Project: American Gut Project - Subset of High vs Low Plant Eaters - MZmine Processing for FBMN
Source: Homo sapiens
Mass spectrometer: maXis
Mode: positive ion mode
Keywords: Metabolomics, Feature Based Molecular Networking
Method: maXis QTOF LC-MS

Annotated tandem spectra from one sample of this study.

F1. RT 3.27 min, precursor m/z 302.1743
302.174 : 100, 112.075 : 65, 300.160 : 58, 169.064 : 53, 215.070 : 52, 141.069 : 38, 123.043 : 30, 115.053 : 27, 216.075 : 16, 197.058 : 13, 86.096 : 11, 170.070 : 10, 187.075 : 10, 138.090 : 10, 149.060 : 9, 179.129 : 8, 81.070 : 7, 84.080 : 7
Likely formula C18H23NO3 ([M+H]+, ion C18H24NO3+).
Peak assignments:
  m/z 81.070 C6H9+
  m/z 84.080 C5H10N+
  m/z 86.096 C5H12N+
  m/z 112.075 C6H10NO+
  m/z 115.053 C9H7+
  m/z 123.043 C7H7O2+
  m/z 138.090 C8H12NO+
  m/z 141.069 C11H9+
  m/z 169.064 C12H9O+
  m/z 179.129 C11H17NO+•
  m/z 187.075 C12H11O2+
  m/z 302.174 precursor
Chance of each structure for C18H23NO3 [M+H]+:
  O=C(C=CC=CCCc1ccc(O)c(O)c1)N1CCCCC1 (in silico) 13%
  something else 87%

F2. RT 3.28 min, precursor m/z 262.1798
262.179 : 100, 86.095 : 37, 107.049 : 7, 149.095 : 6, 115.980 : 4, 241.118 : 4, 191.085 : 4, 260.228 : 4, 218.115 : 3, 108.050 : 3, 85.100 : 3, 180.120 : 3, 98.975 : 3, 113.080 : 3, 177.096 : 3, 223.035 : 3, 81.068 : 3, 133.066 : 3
Likely formula C16H23NO2 ([M+H]+, ion C16H24NO2+).
Peak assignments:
  m/z 85.100 C6H13+
  m/z 86.095 C5H12N+
  m/z 107.049 C7H7O+
  m/z 149.095 C10H13O+
  m/z 262.179 precursor

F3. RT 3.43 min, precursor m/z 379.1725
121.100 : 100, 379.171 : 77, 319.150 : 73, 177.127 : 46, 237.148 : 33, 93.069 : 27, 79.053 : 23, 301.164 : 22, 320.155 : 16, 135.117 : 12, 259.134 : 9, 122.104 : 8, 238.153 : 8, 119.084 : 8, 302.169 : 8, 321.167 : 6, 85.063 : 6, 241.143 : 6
Likely formula C18H28O7 ([M+Na]+, ion C18H28NaO7+).
Peak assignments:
  m/z 79.053 C6H7+
  m/z 93.069 C7H9+
  m/z 119.084 C9H11+
  m/z 121.100 C9H13+
  m/z 135.117 C10H15+
  m/z 177.127 C12H17O+
  m/z 237.148 C14H21O3+
  m/z 241.143 C13H21O4+
  m/z 301.164 C15H25O6+ (C3H3NaO lost)
  m/z 319.150 C16H24NaO5+ (C2H4O2 lost)
  m/z 379.171 precursor

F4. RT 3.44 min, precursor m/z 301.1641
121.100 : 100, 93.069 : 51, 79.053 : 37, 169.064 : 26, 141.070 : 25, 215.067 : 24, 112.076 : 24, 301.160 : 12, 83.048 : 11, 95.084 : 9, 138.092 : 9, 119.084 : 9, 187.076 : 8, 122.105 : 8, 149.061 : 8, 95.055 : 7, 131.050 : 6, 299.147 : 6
Ion formula C15H25O6+; adduct and structure open.
Peak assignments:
  m/z 83.048 C5H7O+
  m/z 93.069 C7H9+
  m/z 95.084 C7H11+
  m/z 119.084 C9H11+
  m/z 121.100 C9H13+
  m/z 141.070 C11H9+
  m/z 169.064 C12H9O+
  m/z 301.160 precursor

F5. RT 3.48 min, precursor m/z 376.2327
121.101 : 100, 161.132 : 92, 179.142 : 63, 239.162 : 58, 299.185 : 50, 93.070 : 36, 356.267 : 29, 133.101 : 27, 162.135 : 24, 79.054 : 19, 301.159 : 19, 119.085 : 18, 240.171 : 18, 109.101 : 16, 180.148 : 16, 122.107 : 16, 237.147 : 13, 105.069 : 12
Likely formula C18H30O7 ([M+NH4]+, ion C18H34NO7+).
Peak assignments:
  m/z 79.054 C6H7+
  m/z 93.070 C7H9+
  m/z 105.069 C8H9+
  m/z 109.101 C8H13+
  m/z 119.085 C9H11+
  m/z 121.101 C9H13+
  m/z 133.101 C10H13+
  m/z 161.132 C12H17+
  m/z 179.142 C12H19O+
  m/z 239.162 C14H23O3+

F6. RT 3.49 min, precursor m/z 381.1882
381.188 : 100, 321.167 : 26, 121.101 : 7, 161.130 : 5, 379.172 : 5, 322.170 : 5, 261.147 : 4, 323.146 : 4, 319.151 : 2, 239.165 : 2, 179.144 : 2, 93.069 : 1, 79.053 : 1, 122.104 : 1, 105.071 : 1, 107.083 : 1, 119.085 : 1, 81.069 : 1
Likely formula C18H30O7 ([M+Na]+, ion C18H30NaO7+).
Peak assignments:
  m/z 79.053 C6H7+
  m/z 93.069 C7H9+
  m/z 121.101 C9H13+
  m/z 261.147 C16H21O3+
  m/z 319.151 C16H24NaO5+ (C2H6O2 lost)
  m/z 321.167 C18H25O5+ (H5NaO2 lost)
  m/z 381.188 precursor

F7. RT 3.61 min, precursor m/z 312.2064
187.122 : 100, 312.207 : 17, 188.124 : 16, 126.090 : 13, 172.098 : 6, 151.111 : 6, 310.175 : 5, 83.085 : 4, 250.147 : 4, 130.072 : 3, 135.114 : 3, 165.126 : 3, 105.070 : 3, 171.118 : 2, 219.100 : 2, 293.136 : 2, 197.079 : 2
Ion formula C19H26N3O+; adduct and structure open.
Peak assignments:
  m/z 83.085 C6H11+
  m/z 126.090 C7H12NO+
  m/z 151.111 C10H15O+
  m/z 187.122 C12H15N2+
  m/z 312.207 precursor

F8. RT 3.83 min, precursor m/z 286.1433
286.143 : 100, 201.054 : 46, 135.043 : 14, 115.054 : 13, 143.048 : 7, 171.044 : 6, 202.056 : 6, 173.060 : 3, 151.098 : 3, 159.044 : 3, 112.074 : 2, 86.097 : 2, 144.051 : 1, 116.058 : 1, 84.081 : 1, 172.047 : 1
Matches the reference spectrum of Piperine. Formula C17H19NO3, ion [M+H]+, structure O=C(C=CC=Cc1ccc2c(c1)OCO2)N1CCCCC1.
Peak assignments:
  m/z 84.081 C5H10N+ tetrahydropyridinium (piperidine type)
  m/z 86.097 C5H12N+ from *N1CCCCC1
  m/z 112.074 C6H10NO+ from *C(=O)N1CCCCC1
  m/z 115.054 C9H7+
  m/z 135.043 C8H7O2+
  m/z 143.048 C10H7O+
  m/z 159.044 C10H7O2+
  m/z 201.054 C12H9O3+ from *C(=O)C=CC=Cc1ccc2c(c1)OCO2
  m/z 286.143 precursor

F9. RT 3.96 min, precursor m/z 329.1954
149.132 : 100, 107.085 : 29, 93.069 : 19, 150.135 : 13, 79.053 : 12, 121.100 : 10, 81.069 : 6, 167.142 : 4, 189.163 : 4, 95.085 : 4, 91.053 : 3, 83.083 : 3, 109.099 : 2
Likely formula C17H28O6 ([M+H]+, ion C17H29O6+).
Peak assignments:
  m/z 79.053 C6H7+
  m/z 81.069 C6H9+
  m/z 93.069 C7H9+
  m/z 107.085 C8H11+
  m/z 121.100 C9H13+
  m/z 149.132 C11H17+
  m/z 167.142 C11H19O+

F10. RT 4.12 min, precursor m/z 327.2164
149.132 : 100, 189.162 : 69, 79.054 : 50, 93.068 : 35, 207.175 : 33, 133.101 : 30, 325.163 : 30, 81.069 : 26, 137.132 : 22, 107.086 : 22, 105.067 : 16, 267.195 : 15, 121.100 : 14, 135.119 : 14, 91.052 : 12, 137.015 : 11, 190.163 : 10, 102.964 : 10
Likely formula C18H30O5 ([M+H]+, ion C18H31O5+).
Peak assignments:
  m/z 79.054 C6H7+
  m/z 81.069 C6H9+
  m/z 107.086 C8H11+
  m/z 121.100 C9H13+
  m/z 133.101 C10H13+
  m/z 137.132 C10H17+
  m/z 149.132 C11H17+
  m/z 189.162 C14H21+
  m/z 267.195 C16H27O3+ (C2H4O2 lost)

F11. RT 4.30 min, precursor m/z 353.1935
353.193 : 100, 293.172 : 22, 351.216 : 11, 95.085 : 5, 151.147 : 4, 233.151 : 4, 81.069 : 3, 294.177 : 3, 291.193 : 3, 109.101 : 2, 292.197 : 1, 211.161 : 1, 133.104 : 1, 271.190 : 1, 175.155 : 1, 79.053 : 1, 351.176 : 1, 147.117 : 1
Likely formula C17H30O6 ([M+Na]+, ion C17H30NaO6+).
Peak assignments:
  m/z 81.069 C6H9+
  m/z 95.085 C7H11+
  m/z 109.101 C8H13+
  m/z 151.147 C11H19+
  m/z 233.151 C13H22NaO2+
  m/z 293.172 C15H26NaO4+ (C2H4O2 lost)
  m/z 353.193 precursor
Chance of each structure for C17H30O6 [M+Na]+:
  (3,7-diacetyloxy-2,8-dimethylnonan-5-yl) acetate, CC(=O)OC(CC(OC(C)=O)C(C)C)CC(OC(C)=O)C(C)C 11%
  2,2-bis(acetyloxymethyl)nonyl acetate, CCCCCCCC(COC(C)=O)(COC(C)=O)COC(C)=O 11%
  something else 78%

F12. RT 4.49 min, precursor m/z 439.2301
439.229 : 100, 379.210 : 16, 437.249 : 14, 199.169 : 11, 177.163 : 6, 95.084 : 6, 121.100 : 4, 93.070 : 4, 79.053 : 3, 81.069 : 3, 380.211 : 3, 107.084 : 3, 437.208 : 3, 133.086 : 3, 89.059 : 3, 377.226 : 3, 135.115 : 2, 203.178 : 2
Likely formula C21H36O8 ([M+Na]+, ion C21H36NaO8+). Likely class: Carboxylic acids and derivatives.
Peak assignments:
  m/z 79.053 C6H7+
  m/z 81.069 C6H9+
  m/z 89.059 C4H9O2+
  m/z 93.070 C7H9+
  m/z 95.084 C7H11+
  m/z 121.100 C9H13+
  m/z 135.115 C10H15+
  m/z 177.163 C13H21+
  m/z 199.169 C12H23O2+
  m/z 203.178 C15H23+
  m/z 379.210 C21H31O6+ (H5NaO2 lost)
  m/z 439.229 precursor

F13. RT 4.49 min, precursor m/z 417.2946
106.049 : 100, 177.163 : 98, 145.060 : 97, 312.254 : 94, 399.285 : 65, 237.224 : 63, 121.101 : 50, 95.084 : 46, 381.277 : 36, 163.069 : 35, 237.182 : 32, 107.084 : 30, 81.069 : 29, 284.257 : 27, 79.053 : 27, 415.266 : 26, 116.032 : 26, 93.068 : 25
Likely formula C21H40N2O6 ([M+H]+, ion C21H41N2O6+).
Peak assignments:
  m/z 79.053 C6H7+
  m/z 81.069 C6H9+
  m/z 95.084 C7H11+
  m/z 106.049 C3H8NO3+
  m/z 107.084 C8H11+
  m/z 121.101 C9H13+
  m/z 145.060 C5H9N2O3+
  m/z 163.069 C5H11N2O4+
  m/z 177.163 C13H21+
  m/z 284.257 C17H34NO2+
Chance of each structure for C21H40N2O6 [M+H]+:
  CCCCCCCCCCCCCC(O)CC(=O)NCC(=O)NC(CO)C(=O)O (in silico) 11%
  CC(C)CCCCCCCCCCC(O)CC(=O)NCC(=O)NC(CO)C(=O)O (in silico) 5%
  something else 84%

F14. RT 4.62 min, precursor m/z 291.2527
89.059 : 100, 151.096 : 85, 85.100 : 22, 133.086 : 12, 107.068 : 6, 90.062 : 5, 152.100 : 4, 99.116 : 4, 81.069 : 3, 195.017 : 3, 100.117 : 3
Likely formula C16H34O4 ([M+H]+, ion C16H35O4+).
Peak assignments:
  m/z 85.100 C6H13+
  m/z 151.096 C6H15O4+
Chance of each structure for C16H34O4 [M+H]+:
  2-[2-(2-decoxyethoxy)ethoxy]ethanol, CCCCCCCCCCOCCOCCOCCO 30%
  2-[2-[2-(8-methylnonoxy)ethoxy]ethoxy]ethanol, CC(C)CCCCCCCOCCOCCOCCO 16%
  2-[2-[2-(7-methylnonoxy)ethoxy]ethoxy]ethanol, CCC(C)CCCCCCOCCOCCOCCO 6%
  2-[2-[2-(3-methylnonoxy)ethoxy]ethoxy]ethanol, CCCCCCC(C)CCOCCOCCOCCO 6%
  something else 42%

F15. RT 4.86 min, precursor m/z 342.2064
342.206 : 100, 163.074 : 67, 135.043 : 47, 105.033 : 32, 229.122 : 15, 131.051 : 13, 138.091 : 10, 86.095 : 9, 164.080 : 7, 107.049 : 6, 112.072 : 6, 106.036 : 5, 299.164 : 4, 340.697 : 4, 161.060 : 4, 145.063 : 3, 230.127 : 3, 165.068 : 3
Ion formula C21H28NO3+; adduct and structure open. Likely class: Benzodioxoles.
Peak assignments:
  m/z 86.095 C5H12N+
  m/z 105.033 C7H5O+
  m/z 107.049 C7H7O+
  m/z 135.043 C8H7O2+
  m/z 138.091 C8H12NO+
  m/z 145.063 C10H9O+
  m/z 163.074 C10H11O2+
  m/z 165.068 C13H9+
  m/z 229.122 C15H17O2+
  m/z 342.206 precursor

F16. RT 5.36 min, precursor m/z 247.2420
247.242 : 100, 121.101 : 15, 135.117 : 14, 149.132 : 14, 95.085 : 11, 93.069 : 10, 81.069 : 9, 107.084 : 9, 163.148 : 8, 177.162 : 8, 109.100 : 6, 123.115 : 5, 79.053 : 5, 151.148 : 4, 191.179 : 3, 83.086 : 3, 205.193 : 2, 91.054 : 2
Ion formula C18H31+; adduct and structure open.
Peak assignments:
  m/z 81.069 C6H9+
  m/z 83.086 C6H11+
  m/z 91.054 C7H7+
  m/z 93.069 C7H9+
  m/z 95.085 C7H11+
  m/z 107.084 C8H11+
  m/z 109.100 C8H13+
  m/z 121.101 C9H13+
  m/z 123.115 C9H15+
  m/z 135.117 C10H15+
  m/z 149.132 C11H17+ (C7H14 lost)
  m/z 151.148 C11H19+ (C7H12 lost)
  m/z 163.148 C12H19+ (C6H12 lost)
  m/z 177.162 C13H21+ (C5H10 lost)
  m/z 191.179 C14H23+ (C4H8 lost)
  m/z 247.242 precursor

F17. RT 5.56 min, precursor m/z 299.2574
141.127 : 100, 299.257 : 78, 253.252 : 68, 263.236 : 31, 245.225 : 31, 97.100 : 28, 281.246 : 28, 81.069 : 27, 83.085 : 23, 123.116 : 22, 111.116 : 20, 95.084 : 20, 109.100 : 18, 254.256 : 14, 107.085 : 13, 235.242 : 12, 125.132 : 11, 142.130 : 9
Ion formula C18H35O3+; adduct and structure open.
Peak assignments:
  m/z 81.069 C6H9+
  m/z 83.085 C6H11+
  m/z 95.084 C7H11+
  m/z 97.100 C7H13+
  m/z 107.085 C8H11+
  m/z 109.100 C8H13+
  m/z 111.116 C8H15+
  m/z 123.116 C9H15+
  m/z 125.132 C9H17+
  m/z 141.127 C9H17O+
  m/z 235.242 C17H31+ (CH2O2 + H2O lost)
  m/z 245.225 C18H29+ (3 H2O lost)
  m/z 253.252 C17H33O+ (CH2O2 lost)
  m/z 263.236 C18H31O+ (2 H2O lost)
  m/z 281.246 C18H33O2+ (H2O lost)
  m/z 299.257 precursor

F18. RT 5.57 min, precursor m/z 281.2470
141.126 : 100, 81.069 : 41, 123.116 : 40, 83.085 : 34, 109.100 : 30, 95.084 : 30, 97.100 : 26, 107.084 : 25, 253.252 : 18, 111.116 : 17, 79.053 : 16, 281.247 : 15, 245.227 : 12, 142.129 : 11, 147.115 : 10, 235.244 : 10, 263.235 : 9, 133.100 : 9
Ion formula C18H33O2+; adduct and structure open.
Peak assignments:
  m/z 79.053 C6H7+
  m/z 81.069 C6H9+
  m/z 83.085 C6H11+
  m/z 95.084 C7H11+
  m/z 97.100 C7H13+
  m/z 109.100 C8H13+
  m/z 111.116 C8H15+
  m/z 123.116 C9H15+
  m/z 133.100 C10H13+
  m/z 141.126 C9H17O+
  m/z 147.115 C11H15+
  m/z 263.235 C18H31O+ (H2O lost)
  m/z 281.247 precursor

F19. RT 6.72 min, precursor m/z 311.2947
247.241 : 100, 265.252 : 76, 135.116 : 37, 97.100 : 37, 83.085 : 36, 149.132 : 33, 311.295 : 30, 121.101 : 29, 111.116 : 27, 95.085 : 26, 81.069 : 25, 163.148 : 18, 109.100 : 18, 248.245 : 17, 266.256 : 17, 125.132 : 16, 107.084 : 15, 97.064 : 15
Likely formula C20H38O2 ([M+H]+, ion C20H39O2+).
Peak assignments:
  m/z 81.069 C6H9+
  m/z 83.085 C6H11+
  m/z 95.085 C7H11+
  m/z 97.064 C6H9O+
  m/z 97.100 C7H13+
  m/z 107.084 C8H11+
  m/z 109.100 C8H13+
  m/z 111.116 C8H15+
  m/z 121.101 C9H13+
  m/z 125.132 C9H17+
  m/z 135.116 C10H15+
  m/z 149.132 C11H17+
  m/z 163.148 C12H19+
  m/z 247.241 C18H31+ (C2H8O2 lost)
  m/z 265.252 C18H33O+ (C2H6O lost)
  m/z 311.295 precursor

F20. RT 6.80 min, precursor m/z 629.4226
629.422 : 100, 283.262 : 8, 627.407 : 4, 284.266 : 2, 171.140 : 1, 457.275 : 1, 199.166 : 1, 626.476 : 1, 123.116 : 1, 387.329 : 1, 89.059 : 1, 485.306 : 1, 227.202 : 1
Likely formula C32H62O10 ([M+Na]+, ion C32H62NaO10+).
Peak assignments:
  m/z 89.059 C4H9O2+
  m/z 123.116 C9H15+
  m/z 283.262 C18H35O2+
  m/z 457.275 C22H42NaO8+
  m/z 485.306 C24H46NaO8+
  m/z 629.422 precursor
Chance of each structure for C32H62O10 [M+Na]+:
  CCCCCCCCCC(=O)OCCOCCOCCOCCOCCOCCOCCOC(=O)CCCCCCC 49%
  CCCCCCCCCC(=O)OCCOCCOCCOCCOCCOCCOCCOC(=O)C(CC)CCCC 21%
  something else 30%

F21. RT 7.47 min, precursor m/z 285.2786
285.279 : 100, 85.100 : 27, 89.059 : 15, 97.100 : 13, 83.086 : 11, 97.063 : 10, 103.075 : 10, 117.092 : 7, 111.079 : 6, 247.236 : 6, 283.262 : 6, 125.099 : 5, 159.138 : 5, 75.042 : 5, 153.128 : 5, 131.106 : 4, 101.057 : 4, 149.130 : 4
Ion formula C18H37O2+; adduct and structure open.
Peak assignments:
  m/z 83.086 C6H11+
  m/z 85.100 C6H13+
  m/z 97.063 C6H9O+
  m/z 97.100 C7H13+
  m/z 103.075 C5H11O2+
  m/z 131.106 C7H15O2+
  m/z 159.138 C9H19O2+
  m/z 285.279 precursor

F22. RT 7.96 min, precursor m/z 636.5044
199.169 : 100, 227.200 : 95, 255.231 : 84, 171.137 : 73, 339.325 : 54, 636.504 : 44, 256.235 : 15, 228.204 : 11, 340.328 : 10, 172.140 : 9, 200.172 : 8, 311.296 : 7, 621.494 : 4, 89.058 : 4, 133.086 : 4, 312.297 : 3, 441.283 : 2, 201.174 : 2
Likely formula C34H66O9 ([M+NH4]+, ion C34H70NO9+).
Peak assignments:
  m/z 171.137 C10H19O2+
  m/z 199.169 C12H23O2+
  m/z 227.200 C14H27O2+
  m/z 255.231 C16H31O2+
  m/z 636.504 precursor
Chance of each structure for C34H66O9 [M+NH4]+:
  CCCCCCCCCCCCCC(=O)OCCOCCOCCOCCOCCOCCOC(=O)CCCCCCC (in silico) 20%
  CCCCCCCCCCCC(=O)OCCOCCOCCOCCOCCOCCOC(=O)CCCCCCCCC 3%
  something else 77%
